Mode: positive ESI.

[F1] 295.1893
**> 50 %** 221.117 [C13H17O3+ (loss of C4H10O)], 85.028 [C4H5O2+], 73.029 [C3H5O2+]
**10–50 %** 101.023 [C4H5O3+], 193.123 [C12H17O2+], 175.112 [C12H15O+], 57.071 [C4H9+], 89.060, 139.112 [C9H15O+], 239.128 [C13H19O4+ (loss of C4H8)], 87.044 [C4H7O2+], 295.191 [C17H27O4+ (precursor)], 133.086
**≤ 10 %** 83.086 [C6H11+]
-> C17H27O4+; most likely C17H26O4 as [M+H]+. No structure assigned. Estimated probability 0.82. Eluted at 229 s.

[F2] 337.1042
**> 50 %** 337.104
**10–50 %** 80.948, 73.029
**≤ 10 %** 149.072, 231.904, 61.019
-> Not annotated. Eluted at 231 s.

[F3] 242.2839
**> 50 %** 242.284 [C16H36N+ (precursor)]
**10–50 %** 71.086 [C5H11+], 57.070 [C4H9+]
**≤ 10 %** 130.159 [C8H20N+], 80.948, 197.011, 237.077, 114.016, 117.055, 73.014
-> Ion formula C16H36N+; adduct and structure open. Likely class: Organonitrogen compounds. Estimated probability 1.00. Eluted at 221 s.

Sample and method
MS platform: Q Exactive
Method: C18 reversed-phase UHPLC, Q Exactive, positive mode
Run type: blank
Title: EMP 500 Metabolomics
